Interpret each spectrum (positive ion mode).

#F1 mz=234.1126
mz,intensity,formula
83.049,2,C5H7O+
110.060,2,C6H8NO+
111.044,2,C6H7O2+
120.081,2,C8H10N+
147.104,3,
148.076,2,C9H10NO+
149.083,2,
160.076,2,C10H10NO+
173.083,2,
174.091,2,C11H12NO+
188.107,34,C12H14NO+
190.123,5,C12H16NO+
192.102,2,C11H14NO2+
202.107,2,
206.117,4,C12H16NO2+
216.102,6,C13H14NO2+
216.138,3,
234.112,100,C13H16NO3+ precursor
What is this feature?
Ion formula C13H16NO3+; adduct and structure open. Estimated probability 1.00. Observed at 2.1 min.

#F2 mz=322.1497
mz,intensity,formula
71.049,2,
84.044,6,C4H6NO+
96.044,4,C5H6NO+
97.028,3,
98.060,7,C5H8NO+
123.104,5,
126.055,22,C6H8NO2+
127.039,2,
138.055,100,C7H8NO2+
144.065,22,C6H10NO3+
168.065,23,C8H10NO3+
186.076,20,C8H12NO4+
192.174,3,
290.123,9,C12H20NO7+
304.118,4,
304.155,3,
304.191,3,
305.114,2,
Identity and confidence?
Ion C13H24NO8+, likely [M+H]+ of C13H23NO8; structure open. Class: Organooxygen compounds. Estimated probability 0.98. Observed at 2.1 min.
Structure candidates for C13H23NO8 [M+H]+, most likely first: COC(=O)C(C)OC1C(O)C(CO)OC(OC)C1NC(C)=O: 30%; CC(=O)NC1C(OCCCCC(=O)O)OC(CO)C(O)C1O: 3%; other: 67%

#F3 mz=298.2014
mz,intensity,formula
70.065,24,C4H8N+
80.049,6,C5H6N+
83.085,7,C6H11+
88.039,7,C3H6NO2+
95.085,7,C7H11+
126.054,26,C6H8NO2+
130.086,9,C6H12NO2+
137.096,10,C9H13O+
168.101,22,C9H14NO2+
186.112,40,C9H16NO3+
227.138,6,
234.111,7,
252.122,7,
280.080,6,
280.117,14,
280.153,15,
280.190,35,C16H26NO3+
298.200,100,C16H28NO4+ precursor
Annotation?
Ion C16H28NO4+, likely [M+H]+ of C16H27NO4; structure open. Estimated probability 0.75. Observed at 2.1 min.

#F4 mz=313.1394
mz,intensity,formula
70.065,7,C4H8N+
84.081,7,C5H10N+
110.060,8,C6H8NO+
128.070,22,C6H10NO2+
194.081,7,C10H12NO3+
225.087,10,C10H13N2O4+
250.107,7,C13H16NO4+
253.118,8,C12H17N2O4+
267.099,11,
267.134,9,
268.118,7,C13H18NO5+
277.118,8,C14H17N2O4+
281.113,7,C13H17N2O5+
295.094,7,
295.129,38,C14H19N2O5+
295.167,9,
296.112,8,C14H18NO6+
313.140,100,C14H21N2O6+ precursor
What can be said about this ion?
Ion formula C14H21N2O6+; adduct and structure open. Estimated probability 0.98. Observed at 2.1 min.

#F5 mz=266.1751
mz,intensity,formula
70.065,1,C4H8N+
83.049,1,C5H7O+
111.044,6,C6H7O2+
124.075,6,C7H10NO+
138.128,1,C9H16N+
180.138,2,C11H18NO+
188.070,1,
192.102,2,C11H14NO2+
198.112,9,C10H16NO3+
206.081,1,
206.117,2,C12H16NO2+
220.096,1,
220.133,2,C13H18NO2+
234.112,3,
248.091,3,
248.128,6,
248.164,3,C15H22NO2+
266.175,100,C15H24NO3+ precursor
What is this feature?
Best ion formula, uncertain: C15H24NO3+. Estimated probability 0.76. Observed at 2.2 min.

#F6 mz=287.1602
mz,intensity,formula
60.044,13,C2H6NO+
82.065,15,C5H8N+
83.049,29,C5H7O+
84.044,30,C4H6NO+
86.060,8,C4H8NO+
98.060,8,C5H8NO+
100.075,7,C5H10NO+
110.060,35,C6H8NO+
111.044,45,C6H7O2+
118.086,27,C5H12NO2+
126.055,29,C6H8NO2+
127.086,9,C6H11N2O+
128.070,58,C6H10NO2+
152.070,18,C8H10NO2+
169.097,9,C8H13N2O2+
170.081,100,C8H12NO3+
227.103,8,C10H15N2O4+
287.160,18,C13H23N2O5+ precursor
What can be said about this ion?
Ion formula C13H23N2O5+; adduct and structure open. Estimated probability 0.98. Observed at 2.2 min.

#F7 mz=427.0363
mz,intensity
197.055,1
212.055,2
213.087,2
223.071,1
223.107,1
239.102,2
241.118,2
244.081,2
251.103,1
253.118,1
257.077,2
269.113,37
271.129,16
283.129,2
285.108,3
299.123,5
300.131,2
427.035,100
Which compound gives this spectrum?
No annotation. Observed at 2.2 min.

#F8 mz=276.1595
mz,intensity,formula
60.080,5,C3H10N+
85.028,100,C4H5O2+
87.026,3,
115.021,17,
126.054,2,
144.101,3,
217.052,10,
258.148,4,
276.158,76,C16H22NO3+ precursor
Identity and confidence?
Best ion formula, uncertain: C16H22NO3+. Estimated probability 0.81. Observed at 2.2 min.

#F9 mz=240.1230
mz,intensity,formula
94.065,10,C6H8N+
96.080,20,C6H10N+
145.101,9,C11H13+
152.070,13,C8H10NO2+
152.107,11,C9H14NO+
162.091,9,C10H12NO+
166.086,27,C9H12NO2+
176.107,55,C11H14NO+
178.122,14,C11H16NO+
180.065,11,C9H10NO3+
180.102,10,C10H14NO2+
182.154,16,
194.117,20,C11H16NO2+
204.102,34,C12H14NO2+
204.138,46,
222.112,48,C12H16NO3+
222.149,54,
240.123,100,C12H18NO4+ precursor
Annotation?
Ion formula C12H18NO4+; adduct and structure open. This ion alone may not settle the call. Estimated probability 0.98. Observed at 2.2 min.

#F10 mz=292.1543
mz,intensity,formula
136.061,2,
162.091,3,C10H12NO+
190.085,1,C11H12NO2+
204.101,2,C12H14NO2+
216.138,7,C14H18NO+
218.117,1,C13H16NO2+
232.096,1,C13H14NO3+
232.132,1,C14H18NO2+
246.112,1,C14H16NO3+
246.148,1,C15H20NO2+
248.164,3,C15H22NO2+
260.127,6,C15H18NO3+
264.143,2,
274.107,2,
274.125,2,
274.143,4,C16H20NO3+
275.138,1,
292.153,100,C16H22NO4+ precursor
What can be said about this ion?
Ion formula C16H22NO4+; adduct and structure open. Estimated probability 0.98. Observed at 2.3 min.

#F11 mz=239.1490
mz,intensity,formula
70.065,2,
89.059,100,C4H9O2+
90.063,64,
133.086,19,C6H13O3+
134.089,26,
162.091,3,
166.086,3,
176.107,4,
178.115,3,
180.065,3,
180.102,3,
190.086,4,
194.081,3,
194.117,2,
204.102,4,
222.076,3,
222.112,10,
222.149,6,
What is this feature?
Ion C10H23O6+, likely [M+H]+ of C10H22O6; structure open. Estimated probability 0.94. Observed at 2.3 min.
Structure candidates for C10H22O6 [M+H]+, most likely first: pentaethylene glycol, OCCOCCOCCOCCOCCO: 31%; other: 69%

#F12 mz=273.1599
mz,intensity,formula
70.065,11,C4H8N+
84.044,11,C4H6NO+
98.060,9,C5H8NO+
155.085,11,C12H11+
175.123,9,C11H15N2+
183.080,16,C13H11O+
186.091,13,C12H12NO+
211.075,9,
225.102,9,C14H13N2O+
226.110,47,C14H14N2O+•
227.118,17,C14H15N2O+
229.133,36,C14H17N2O+
240.125,68,C15H16N2O+•
255.064,10,
255.076,23,
255.112,16,
255.149,83,C16H19N2O+
273.160,100,C16H21N2O2+ precursor
What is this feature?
Best ion formula, uncertain: C16H21N2O2+. Estimated probability 0.79. Observed at 2.3 min.

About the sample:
Acquired on: Orbitrap Fusion Lumos
Method: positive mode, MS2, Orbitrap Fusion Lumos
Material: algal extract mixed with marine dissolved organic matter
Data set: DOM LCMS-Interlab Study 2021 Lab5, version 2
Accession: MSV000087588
